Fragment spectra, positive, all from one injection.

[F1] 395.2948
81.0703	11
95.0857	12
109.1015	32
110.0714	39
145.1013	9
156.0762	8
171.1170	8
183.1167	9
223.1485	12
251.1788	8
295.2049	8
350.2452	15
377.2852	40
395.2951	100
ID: Composition C27H39O2+; not identified further. Eluted at 3.4 min.
Candidates, with the chance of each: Calcipotriol, C=C1C(=CC=C2CCCC3(C)C2CCC3C(C)C=CC(O)C2CC2)CC(O)CC1O as [M+H-H2O]+ 30%; CC1(O)CCC2(C)C(CCC3C2CCC2(C)C(C(=O)c4ccccc4)CCC32)C1 as [M+H]+ 8%; CC1(O)CCC2C(CCC3C2CCC2(C)C(C(=O)Cc4ccccc4)CCC32)C1 as [M+H]+ 5%; other 57%
Fragment ions: 81.0703 C6H9+; 95.0857 C7H11+; 109.1015 C8H13+; 145.1013 C11H13+; 171.1170 C13H15+; 183.1167 C14H15+; 223.1485 C17H19+; 251.1788 C19H23+; 295.2049 C21H27O+; 377.2852 C27H37O+; 395.2951 precursor

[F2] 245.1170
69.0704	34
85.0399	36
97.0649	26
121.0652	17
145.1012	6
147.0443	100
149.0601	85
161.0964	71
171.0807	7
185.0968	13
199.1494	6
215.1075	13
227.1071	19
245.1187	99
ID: Composition C15H17O3+; not identified further. Eluted at 3.4 min.
Fragment ions: 69.0704 C5H9+; 97.0649 C6H9O+; 121.0652 C8H9O+; 145.1012 C11H13+; 147.0443 C9H7O2+; 149.0601 C9H9O2+; 161.0964 C11H13O+; 171.0807 C12H11O+; 185.0968 C13H13O+; 215.1075 C14H15O2+; 227.1071 C15H15O2+; 245.1187 precursor

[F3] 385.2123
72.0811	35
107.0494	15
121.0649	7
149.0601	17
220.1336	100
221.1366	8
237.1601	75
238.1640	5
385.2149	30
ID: Composition C22H29N2O4+; not identified further. Eluted at 3.4 min.
Fragment ions: 72.0811 C4H10N+; 107.0494 C7H7O+; 121.0649 C8H9O+; 149.0601 C9H9O2+; 220.1336 C13H18NO2+; 237.1601 C13H21N2O2+; 385.2149 precursor

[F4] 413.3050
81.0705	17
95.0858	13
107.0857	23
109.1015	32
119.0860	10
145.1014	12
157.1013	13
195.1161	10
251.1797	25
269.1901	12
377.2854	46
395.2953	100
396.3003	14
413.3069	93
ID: Composition C27H41O3+; not identified further. Class: Steroids and steroid derivatives. Eluted at 3.4 min.
Fragment ions: 81.0705 C6H9+; 95.0858 C7H11+; 107.0857 C8H11+; 109.1015 C8H13+; 119.0860 C9H11+; 145.1014 C11H13+; 157.1013 C12H13+; 195.1161 C15H15+; 251.1797 C19H23+; 269.1901 C19H25O+; 377.2854 C27H37O+; 395.2953 C27H39O2+; 413.3069 precursor

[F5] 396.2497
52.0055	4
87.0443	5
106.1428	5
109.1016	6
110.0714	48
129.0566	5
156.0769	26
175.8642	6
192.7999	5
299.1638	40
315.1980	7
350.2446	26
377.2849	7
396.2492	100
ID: C20H34N3O5+; most likely C20H33N3O5 as [M+H]+. No structure assigned. Eluted at 3.4 min.
Candidates for C20H33N3O5 [M+H]+, with the chance of each: O=C(O)CCCCCCCCCCCCC(=O)NC(Cc1cnc[nH]1)C(=O)O (in silico) 18%; CCCCCCCCCCOC(=O)CCC(=O)NC(Cc1cnc[nH]1)C(=O)O (in silico) 3%; other 79%
Fragment ions: 87.0443 C4H7O2+; 109.1016 C8H13+; 110.0714 C5H8N3+; 129.0566 C9H7N+•; 156.0769 C6H10N3O2+; 299.1638 C19H23O3+; 350.2446 C19H32N3O3+; 396.2492 precursor

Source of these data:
Organism: Rattus norvegicus
MS platform: Q Exactive
Preparation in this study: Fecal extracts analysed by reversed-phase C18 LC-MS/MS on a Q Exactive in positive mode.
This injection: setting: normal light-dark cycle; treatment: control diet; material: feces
Project: ONR Primary - Rat - fecal
